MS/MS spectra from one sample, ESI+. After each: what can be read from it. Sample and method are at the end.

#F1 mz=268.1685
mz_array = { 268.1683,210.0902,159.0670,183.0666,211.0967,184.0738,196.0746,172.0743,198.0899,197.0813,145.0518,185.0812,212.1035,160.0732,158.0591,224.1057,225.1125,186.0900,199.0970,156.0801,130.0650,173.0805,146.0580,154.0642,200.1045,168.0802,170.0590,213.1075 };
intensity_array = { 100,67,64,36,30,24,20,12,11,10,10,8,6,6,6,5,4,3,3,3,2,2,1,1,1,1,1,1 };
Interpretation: Ion C18H22NO+; neutral C18H21NO, RDBE 9; structure open. RT 6.0 min.
Annotated peaks: 268.1683: C18H22NO+ (precursor); 224.1057: C15H14NO+ loss of C3H8; 211.0967: C14H13NO+•; 210.0902: C14H12NO+ loss of C4H10; 198.0899: C13H12NO+ loss of C5H10; 197.0813: C13H11NO+•; 196.0746: C13H10NO+ loss of C5H12; 186.0900: C12H12NO+ loss of C6H10; 185.0812: C12H11NO+•; 184.0738: C12H10NO+ loss of C6H12; 183.0666: C12H9NO+•; 172.0743: C11H10NO+ loss of C7H12; 159.0670: C10H9NO+•; 158.0591: C10H8NO+ loss of C8H14; 145.0518: C9H7NO+•

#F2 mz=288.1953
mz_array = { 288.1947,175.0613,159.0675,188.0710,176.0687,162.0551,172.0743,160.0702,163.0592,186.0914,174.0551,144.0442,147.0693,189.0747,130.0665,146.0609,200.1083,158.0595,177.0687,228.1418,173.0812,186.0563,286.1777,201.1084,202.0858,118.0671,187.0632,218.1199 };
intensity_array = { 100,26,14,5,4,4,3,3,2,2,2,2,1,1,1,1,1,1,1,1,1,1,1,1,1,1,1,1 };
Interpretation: Ion formula C18H26NO2+; adduct and structure open. Likely class: Quinolines and derivatives. Estimated probability 1.00. RT 6.4 min.
Annotated peaks: 288.1947: C18H26NO2+ (precursor); 188.0710: C11H10NO2+ loss of C7H16; 186.0914: C12H12NO+ loss of C6H14O; 176.0687: C10H10NO2+ loss of C8H16; 175.0613: C10H9NO2+•; 174.0551: C10H8NO2+ loss of C8H18; 172.0743: C11H10NO+ loss of C7H16O; 162.0551: C9H8NO2+ loss of C9H18; 159.0675: C10H9NO+•; 158.0595: C10H8NO+ loss of C8H18O; 144.0442: C9H6NO+ loss of C9H20O

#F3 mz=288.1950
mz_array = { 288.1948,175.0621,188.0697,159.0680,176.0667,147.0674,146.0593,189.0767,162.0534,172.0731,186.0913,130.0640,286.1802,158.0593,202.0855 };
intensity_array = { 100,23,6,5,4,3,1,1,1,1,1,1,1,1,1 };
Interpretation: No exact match. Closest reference: 1-Methyl-2-nonylquinolin-4(1H)-one, CCCCCCCCCc1cc(=O)c2ccccc2n1C ([M+H]+ 286.2165), shifted by +1.9793 (+O -CH2). So [M+H]+ of C18H25NO2. The scaffold is a hypothesis. RT 6.4 min.
Annotated peaks: 288.1948: C18H26NO2+ (precursor); 202.0855: C12H12NO2+ loss of C6H14; 188.0697: C11H10NO2+ loss of C7H16; 186.0913: C12H12NO+ loss of C6H14O; 175.0621: C10H9NO2+•; 162.0534: C9H8NO2+ loss of C9H18; 159.0680: C10H9NO+•; 158.0593: C10H8NO+ loss of C8H18O; 146.0593: C9H8NO+ loss of C9H18O; 130.0640: C9H8N+ loss of C9H18O2

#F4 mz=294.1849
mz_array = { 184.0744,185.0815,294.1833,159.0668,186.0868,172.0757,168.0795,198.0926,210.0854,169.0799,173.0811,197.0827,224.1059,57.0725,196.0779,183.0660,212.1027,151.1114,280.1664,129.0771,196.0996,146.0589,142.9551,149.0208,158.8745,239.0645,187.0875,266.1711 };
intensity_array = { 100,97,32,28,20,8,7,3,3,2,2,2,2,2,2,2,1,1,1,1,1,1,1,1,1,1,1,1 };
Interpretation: Best formula C20H23NO as [M+H]+; not identified further. RT 6.1 min.
Annotated peaks: 294.1833: C20H24NO+ (precursor); 185.0815: C12H11NO+•; 184.0744: C12H10NO+ loss of C8H14; 172.0757: C11H10NO+ loss of C9H14; 168.0795: C12H10N+ loss of C8H14O; 159.0668: C10H9NO+•

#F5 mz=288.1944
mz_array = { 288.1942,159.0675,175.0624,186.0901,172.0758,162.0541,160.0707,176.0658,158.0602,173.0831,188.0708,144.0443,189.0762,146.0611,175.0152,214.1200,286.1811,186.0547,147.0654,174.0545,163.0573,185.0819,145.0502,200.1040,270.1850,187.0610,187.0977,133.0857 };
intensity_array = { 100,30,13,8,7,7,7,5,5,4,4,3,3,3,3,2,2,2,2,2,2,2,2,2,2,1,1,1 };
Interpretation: Ion formula C18H26NO2+; adduct and structure open. Likely class: Quinolines and derivatives. Estimated probability 1.00. RT 6.4 min.
Annotated peaks: 288.1942: C18H26NO2+ (precursor); 270.1850: C18H24NO+ loss of H2O; 214.1200: C14H16NO+ loss of C4H10O; 189.0762: C11H11NO2+•; 188.0708: C11H10NO2+ loss of C7H16; 186.0901: C12H12NO+ loss of C6H14O; 175.0624: C10H9NO2+•; 174.0545: C10H8NO2+ loss of C8H18; 173.0831: C11H11NO+•; 172.0758: C11H10NO+ loss of C7H16O; 162.0541: C9H8NO2+ loss of C9H18; 159.0675: C10H9NO+•; 158.0602: C10H8NO+ loss of C8H18O; 144.0443: C9H6NO+ loss of C9H20O

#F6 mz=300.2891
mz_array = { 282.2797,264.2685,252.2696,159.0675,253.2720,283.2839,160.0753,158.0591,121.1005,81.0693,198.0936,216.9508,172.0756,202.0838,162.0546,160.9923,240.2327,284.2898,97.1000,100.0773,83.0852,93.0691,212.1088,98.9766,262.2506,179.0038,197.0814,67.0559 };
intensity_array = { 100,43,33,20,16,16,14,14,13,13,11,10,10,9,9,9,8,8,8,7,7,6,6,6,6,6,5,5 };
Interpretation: Ion formula C18H38NO2+; adduct and structure open. Estimated probability 1.00. RT 6.1 min.
Annotated peaks: 282.2797: C18H36NO+ loss of H2O; 264.2685: C18H34N+ loss of 2 H2O; 240.2327: C15H30NO+ loss of C3H8O; 121.1005: C9H13+ loss of C9H25NO2; 97.1000: C7H13+; 93.0691: C7H9+; 83.0852: C6H11+; 81.0693: C6H9+

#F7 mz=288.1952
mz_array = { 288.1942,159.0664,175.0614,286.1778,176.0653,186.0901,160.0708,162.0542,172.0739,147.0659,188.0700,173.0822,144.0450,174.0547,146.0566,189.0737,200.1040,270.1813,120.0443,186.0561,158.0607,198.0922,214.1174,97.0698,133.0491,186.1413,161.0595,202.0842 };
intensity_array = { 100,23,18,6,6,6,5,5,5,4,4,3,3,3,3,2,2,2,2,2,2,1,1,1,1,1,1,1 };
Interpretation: Ion formula C18H26NO2+; adduct and structure open. Likely class: Quinolines and derivatives. Estimated probability 1.00. RT 6.4 min.
Annotated peaks: 288.1942: C18H26NO2+ (precursor); 202.0842: C12H12NO2+ loss of C6H14; 188.0700: C11H10NO2+ loss of C7H16; 186.0901: C12H12NO+ loss of C6H14O; 175.0614: C10H9NO2+•; 174.0547: C10H8NO2+ loss of C8H18; 173.0822: C11H11NO+•; 172.0739: C11H10NO+ loss of C7H16O; 162.0542: C9H8NO2+ loss of C9H18; 161.0595: C10H9O2+ loss of C8H17N; 159.0664: C10H9NO+•; 147.0659: C9H9NO+•; 144.0450: C9H6NO+ loss of C9H20O; 120.0443: C7H6NO+ loss of C11H20O

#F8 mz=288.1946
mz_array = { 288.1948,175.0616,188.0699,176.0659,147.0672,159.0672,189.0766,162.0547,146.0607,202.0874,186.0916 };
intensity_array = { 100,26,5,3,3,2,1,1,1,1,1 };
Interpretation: Ion formula C18H26NO2+; adduct and structure open. Likely class: Quinolines and derivatives. Estimated probability 1.00. RT 6.5 min.
Annotated peaks: 288.1948: C18H26NO2+ (precursor); 188.0699: C11H10NO2+ loss of C7H16; 175.0616: C10H9NO2+•; 162.0547: C9H8NO2+ loss of C9H18

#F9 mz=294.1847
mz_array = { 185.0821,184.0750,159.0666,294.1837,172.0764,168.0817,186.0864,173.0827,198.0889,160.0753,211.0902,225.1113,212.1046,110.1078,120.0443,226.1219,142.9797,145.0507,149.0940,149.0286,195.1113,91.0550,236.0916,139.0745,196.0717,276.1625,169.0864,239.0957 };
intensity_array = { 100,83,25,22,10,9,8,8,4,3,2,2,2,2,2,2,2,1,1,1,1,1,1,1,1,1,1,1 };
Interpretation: Formula only (level 4): C20H23NO, [M+H]+. RT 6.1 min.
Annotated peaks: 294.1837: C20H24NO+ (precursor); 185.0821: C12H11NO+•; 184.0750: C12H10NO+ loss of C8H14; 159.0666: C10H9NO+•

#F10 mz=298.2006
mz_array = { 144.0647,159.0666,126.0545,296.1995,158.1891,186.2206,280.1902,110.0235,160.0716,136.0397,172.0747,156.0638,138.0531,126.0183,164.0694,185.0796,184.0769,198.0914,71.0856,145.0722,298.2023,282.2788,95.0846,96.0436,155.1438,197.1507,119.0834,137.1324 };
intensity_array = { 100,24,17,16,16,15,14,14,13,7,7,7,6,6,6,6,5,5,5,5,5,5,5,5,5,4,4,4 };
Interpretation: Best ion formula, uncertain: C16H28NO4+. Estimated probability 0.51. RT 6.3 min.
Ranked candidates for C16H27NO4 [M+H]+: 36% CCCCCCCCCC(O)=C1C(=O)NC(CCO)C1=O; 64% none of these
Annotated peaks: 280.1902: C16H26NO3+ loss of H2O; 185.0796: C9H13O4+ loss of C7H15N; 159.0666: C10H9NO+•; 158.1891: C10H24N+ loss of C6H4O4; 156.0638: C7H10NO3+ loss of C9H18O; 144.0647: C6H10NO3+ loss of C10H18O; 138.0531: C7H8NO2+ loss of C9H20O2; 137.1324: C10H17+ loss of C6H11NO4; 136.0397: C7H6NO2+ loss of C9H22O2; 126.0545: C6H8NO2+ loss of C10H20O2; 126.0183: C5H4NO3+ loss of C11H24O; 110.0235: C5H4NO2+ loss of C11H24O2; 96.0436: C5H6NO+; 95.0846: C7H11+; 71.0856: C5H11+

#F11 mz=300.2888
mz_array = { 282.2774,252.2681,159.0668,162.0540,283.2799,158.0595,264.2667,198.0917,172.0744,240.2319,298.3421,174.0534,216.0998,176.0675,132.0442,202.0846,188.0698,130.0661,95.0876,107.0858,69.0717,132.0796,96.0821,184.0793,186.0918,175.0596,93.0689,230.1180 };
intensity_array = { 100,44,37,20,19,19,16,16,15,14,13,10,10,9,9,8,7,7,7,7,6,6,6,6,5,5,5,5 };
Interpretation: Ion formula C18H38NO2+; adduct and structure open. Estimated probability 1.00. RT 6.1 min.
Annotated peaks: 282.2774: C18H36NO+ loss of H2O; 264.2667: C18H34N+ loss of 2 H2O; 252.2681: C17H34N+ loss of CH4O2; 240.2319: C15H30NO+ loss of C3H8O; 107.0858: C8H11+ loss of C10H27NO2; 93.0689: C7H9+

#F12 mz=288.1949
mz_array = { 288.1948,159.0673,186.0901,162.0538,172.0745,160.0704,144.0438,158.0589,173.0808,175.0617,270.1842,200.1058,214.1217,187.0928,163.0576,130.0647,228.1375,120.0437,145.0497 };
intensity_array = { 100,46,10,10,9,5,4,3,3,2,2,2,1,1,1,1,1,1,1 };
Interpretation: Ion formula C18H26NO2+; adduct and structure open. Likely class: Quinolines and derivatives. Estimated probability 1.00. RT 6.2 min.
Annotated peaks: 288.1948: C18H26NO2+ (precursor); 270.1842: C18H24NO+ loss of H2O; 186.0901: C12H12NO+ loss of C6H14O; 172.0745: C11H10NO+ loss of C7H16O; 162.0538: C9H8NO2+ loss of C9H18; 159.0673: C10H9NO+•; 158.0589: C10H8NO+ loss of C8H18O; 144.0438: C9H6NO+ loss of C9H20O

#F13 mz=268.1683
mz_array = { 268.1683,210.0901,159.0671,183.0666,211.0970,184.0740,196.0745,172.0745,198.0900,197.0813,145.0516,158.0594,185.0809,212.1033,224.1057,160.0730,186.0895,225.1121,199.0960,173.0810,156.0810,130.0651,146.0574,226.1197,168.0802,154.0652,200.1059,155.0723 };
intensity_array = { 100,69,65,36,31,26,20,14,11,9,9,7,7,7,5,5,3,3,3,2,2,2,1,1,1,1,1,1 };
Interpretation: Formula only (level 4): C18H21NO, [M+H]+. RT 6.0 min.
Annotated peaks: 268.1683: C18H22NO+ (precursor); 224.1057: C15H14NO+ loss of C3H8; 211.0970: C14H13NO+•; 210.0901: C14H12NO+ loss of C4H10; 198.0900: C13H12NO+ loss of C5H10; 197.0813: C13H11NO+•; 196.0745: C13H10NO+ loss of C5H12; 186.0895: C12H12NO+ loss of C6H10; 184.0740: C12H10NO+ loss of C6H12; 183.0666: C12H9NO+•; 172.0745: C11H10NO+ loss of C7H12; 159.0671: C10H9NO+•; 158.0594: C10H8NO+ loss of C8H14; 145.0516: C9H7NO+•

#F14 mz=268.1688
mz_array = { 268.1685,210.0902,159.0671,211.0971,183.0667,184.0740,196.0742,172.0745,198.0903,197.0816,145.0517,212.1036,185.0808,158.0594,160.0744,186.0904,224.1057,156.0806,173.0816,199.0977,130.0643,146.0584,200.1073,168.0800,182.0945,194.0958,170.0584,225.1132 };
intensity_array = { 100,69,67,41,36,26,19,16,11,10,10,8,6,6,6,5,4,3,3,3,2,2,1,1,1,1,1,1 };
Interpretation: Formula only (level 4): C18H21NO, [M+H]+. RT 6.1 min.
Annotated peaks: 268.1685: C18H22NO+ (precursor); 224.1057: C15H14NO+ loss of C3H8; 211.0971: C14H13NO+•; 210.0902: C14H12NO+ loss of C4H10; 198.0903: C13H12NO+ loss of C5H10; 197.0816: C13H11NO+•; 196.0742: C13H10NO+ loss of C5H12; 186.0904: C12H12NO+ loss of C6H10; 184.0740: C12H10NO+ loss of C6H12; 183.0667: C12H9NO+•; 172.0745: C11H10NO+ loss of C7H12; 160.0744: C10H10NO+ loss of C8H12; 159.0671: C10H9NO+•; 158.0594: C10H8NO+ loss of C8H14; 156.0806: C11H10N+ loss of C7H12O; 145.0517: C9H7NO+•

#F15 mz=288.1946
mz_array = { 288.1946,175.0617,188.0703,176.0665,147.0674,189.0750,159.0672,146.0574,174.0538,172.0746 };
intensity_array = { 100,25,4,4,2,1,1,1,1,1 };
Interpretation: Ion formula C18H26NO2+; adduct and structure open. Likely class: Quinolines and derivatives. Estimated probability 1.00. RT 6.5 min.
Annotated peaks: 288.1946: C18H26NO2+ (precursor); 188.0703: C11H10NO2+ loss of C7H16; 175.0617: C10H9NO2+•

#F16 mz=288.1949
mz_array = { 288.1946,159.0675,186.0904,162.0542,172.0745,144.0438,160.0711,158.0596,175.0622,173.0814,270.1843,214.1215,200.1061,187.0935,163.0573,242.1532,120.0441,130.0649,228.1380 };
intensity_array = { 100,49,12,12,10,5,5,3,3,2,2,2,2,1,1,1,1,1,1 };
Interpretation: Ion formula C18H26NO2+; adduct and structure open. Likely class: Quinolines and derivatives. Estimated probability 1.00. RT 6.2 min.
Annotated peaks: 288.1946: C18H26NO2+ (precursor); 186.0904: C12H12NO+ loss of C6H14O; 172.0745: C11H10NO+ loss of C7H16O; 162.0542: C9H8NO2+ loss of C9H18; 159.0675: C10H9NO+•; 158.0596: C10H8NO+ loss of C8H18O; 144.0438: C9H6NO+ loss of C9H20O

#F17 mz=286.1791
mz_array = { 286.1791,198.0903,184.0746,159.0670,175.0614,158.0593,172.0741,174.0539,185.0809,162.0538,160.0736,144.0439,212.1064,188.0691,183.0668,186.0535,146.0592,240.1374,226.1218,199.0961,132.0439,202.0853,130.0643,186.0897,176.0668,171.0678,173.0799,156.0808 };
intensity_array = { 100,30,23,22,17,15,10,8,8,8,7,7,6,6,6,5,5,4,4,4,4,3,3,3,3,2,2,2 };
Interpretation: C18H23NO2, [M+H]+, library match (level 2). SMILES CCCCCC=CCc1c(C)c(O)c2ccccc2[n+]1[O-] A positional isomer or stereoisomer could give the same spectrum. RT 5.9 min.
Annotated peaks: 286.1791: C18H24NO2+ (precursor); 240.1374: C16H18NO+ loss of C2H6O; 226.1218: C15H16NO+ loss of C3H8O; 212.1064: C14H14NO+ loss of C4H10O; 202.0853: C12H12NO2+ loss of C6H12; 198.0903: C13H12NO+ loss of C5H12O; 188.0691: C11H10NO2+ (*Cc1c(C)c(O)c2ccccc2[n+]1[O-]); 186.0897: C12H12NO+ loss of C6H12O; 186.0535: C11H8NO2+ loss of C7H16; 184.0746: C12H10NO+ loss of C6H14O; 183.0668: C12H9NO+•; 175.0614: C10H9NO2+•; 174.0539: C10H8NO2+ (*c1c(C)c(O)c2ccccc2[n+]1[O-]); 172.0741: C11H10NO+ loss of C7H14O; 162.0538: C9H8NO2+ loss of C9H16; 159.0670: C10H9NO+•; 158.0593: C10H8NO+ loss of C8H16O; 156.0808: C11H10N+ loss of C7H14O2; 146.0592: C9H8NO+ loss of C9H16O; 144.0439: C9H6NO+ loss of C9H18O; 132.0439: C8H6NO+ loss of C10H18O; 130.0643: C9H8N+ loss of C9H16O2

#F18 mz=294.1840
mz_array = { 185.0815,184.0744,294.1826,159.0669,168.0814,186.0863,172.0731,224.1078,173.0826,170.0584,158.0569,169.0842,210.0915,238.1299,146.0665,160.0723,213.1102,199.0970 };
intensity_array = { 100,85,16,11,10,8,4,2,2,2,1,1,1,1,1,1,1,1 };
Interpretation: C20H24NO+ fits the precursor and fragments; [M+H]+ of C20H23NO. Structure not assigned. RT 6.1 min.
Annotated peaks: 294.1826: C20H24NO+ (precursor); 185.0815: C12H11NO+•; 184.0744: C12H10NO+ loss of C8H14; 159.0669: C10H9NO+•

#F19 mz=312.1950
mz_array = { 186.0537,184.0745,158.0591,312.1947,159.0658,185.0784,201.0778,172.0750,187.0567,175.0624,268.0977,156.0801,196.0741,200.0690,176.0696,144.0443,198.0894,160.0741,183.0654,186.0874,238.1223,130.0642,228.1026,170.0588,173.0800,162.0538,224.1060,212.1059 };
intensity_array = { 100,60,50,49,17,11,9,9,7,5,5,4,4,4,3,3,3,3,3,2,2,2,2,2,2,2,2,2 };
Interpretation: C20H26NO2+ fits the precursor and fragments; [M+H]+ of C20H25NO2. Structure not assigned. RT 6.3 min.
Annotated peaks: 312.1947: C20H26NO2+ (precursor); 186.0537: C11H8NO2+ loss of C9H18; 184.0745: C12H10NO+ loss of C8H16O; 172.0750: C11H10NO+ loss of C9H16O; 159.0658: C10H9NO+•; 158.0591: C10H8NO+ loss of C10H18O; 156.0801: C11H10N+ loss of C9H16O2

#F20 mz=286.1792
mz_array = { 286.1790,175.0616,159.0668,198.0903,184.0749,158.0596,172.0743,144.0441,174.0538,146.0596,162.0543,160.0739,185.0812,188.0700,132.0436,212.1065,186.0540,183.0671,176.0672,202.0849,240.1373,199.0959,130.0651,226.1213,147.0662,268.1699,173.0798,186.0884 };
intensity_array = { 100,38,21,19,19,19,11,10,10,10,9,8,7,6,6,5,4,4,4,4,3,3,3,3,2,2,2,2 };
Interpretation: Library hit: CCCCCC=CCc1c(C)c(O)c2ccccc2[n+]1[O-]; C18H23NO2; [M+H]+. RT 5.9 min.
Annotated peaks: 286.1790: C18H24NO2+ (precursor); 268.1699: C18H22NO+ loss of H2O; 240.1373: C16H18NO+ loss of C2H6O; 226.1213: C15H16NO+ loss of C3H8O; 212.1065: C14H14NO+ loss of C4H10O; 202.0849: C12H12NO2+ loss of C6H12; 198.0903: C13H12NO+ loss of C5H12O; 188.0700: C11H10NO2+ (*Cc1c(C)c(O)c2ccccc2[n+]1[O-]); 186.0540: C11H8NO2+ loss of C7H16; 185.0812: C12H11NO+•; 184.0749: C12H10NO+ loss of C6H14O; 183.0671: C12H9NO+•; 175.0616: C10H9NO2+•; 174.0538: C10H8NO2+ (*c1c(C)c(O)c2ccccc2[n+]1[O-]); 172.0743: C11H10NO+ loss of C7H14O; 162.0543: C9H8NO2+ loss of C9H16; 160.0739: C10H10NO+ loss of C8H14O; 159.0668: C10H9NO+•; 158.0596: C10H8NO+ loss of C8H16O; 146.0596: C9H8NO+ loss of C9H16O; 144.0441: C9H6NO+ loss of C9H18O; 132.0436: C8H6NO+ loss of C10H18O; 130.0651: C9H8N+ loss of C9H16O2

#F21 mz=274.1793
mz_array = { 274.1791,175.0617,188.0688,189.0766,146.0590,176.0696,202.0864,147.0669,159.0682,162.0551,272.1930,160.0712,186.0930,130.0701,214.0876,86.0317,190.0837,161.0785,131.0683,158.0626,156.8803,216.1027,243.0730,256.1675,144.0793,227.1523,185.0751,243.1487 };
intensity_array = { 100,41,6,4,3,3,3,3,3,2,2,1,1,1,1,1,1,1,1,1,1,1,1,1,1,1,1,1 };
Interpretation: C17H24NO2+; most likely C17H23NO2 as [M+H]+. No structure assigned. Likely class: Quinolines and derivatives. Estimated probability 0.97. RT 6.0 min.
Ranked candidates for C17H23NO2 [M+H]+: 10% 3-hydroxy-2-octyl-1H-quinolin-4-one, CCCCCCCCc1nc2ccccc2c(O)c1O (in silico); 3% CCCCCCCc1[nH]c2ccccc2c(=O)c1OC (in silico); 87% none of these
Annotated peaks: 274.1791: C17H24NO2+ (precursor); 202.0864: C12H12NO2+ loss of C5H12; 188.0688: C11H10NO2+ loss of C6H14; 176.0696: C10H10NO2+ loss of C7H14; 175.0617: C10H9NO2+•; 162.0551: C9H8NO2+ loss of C8H16; 146.0590: C9H8NO+ loss of C8H16O

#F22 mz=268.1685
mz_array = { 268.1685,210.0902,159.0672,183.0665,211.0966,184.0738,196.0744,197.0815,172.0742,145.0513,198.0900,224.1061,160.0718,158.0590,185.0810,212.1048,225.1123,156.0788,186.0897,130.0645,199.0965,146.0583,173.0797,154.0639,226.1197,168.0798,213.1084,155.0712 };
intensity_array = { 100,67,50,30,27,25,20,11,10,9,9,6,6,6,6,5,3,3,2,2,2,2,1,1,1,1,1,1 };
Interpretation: C18H22NO+ fits the precursor and fragments; [M+H]+ of C18H21NO. Structure not assigned. RT 5.9 min.
Annotated peaks: 268.1685: C18H22NO+ (precursor); 224.1061: C15H14NO+ loss of C3H8; 212.1048: C14H14NO+ loss of C4H8; 211.0966: C14H13NO+•; 210.0902: C14H12NO+ loss of C4H10; 198.0900: C13H12NO+ loss of C5H10; 197.0815: C13H11NO+•; 196.0744: C13H10NO+ loss of C5H12; 184.0738: C12H10NO+ loss of C6H12; 183.0665: C12H9NO+•; 172.0742: C11H10NO+ loss of C7H12; 159.0672: C10H9NO+•; 158.0590: C10H8NO+ loss of C8H14; 145.0513: C9H7NO+•

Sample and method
Species: Pseudomonas aeruginosa
MS platform: impact
This injection: strain: PAO1; setting: static 24-well plate, 37 C; medium: Cordwell artificial sputum medium; time: 72 h; porcine gastric mucin % w/v: 1
Study: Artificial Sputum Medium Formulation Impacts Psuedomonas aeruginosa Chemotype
Tags: artificial sputum medium, ASM, Biofilm
MassIVE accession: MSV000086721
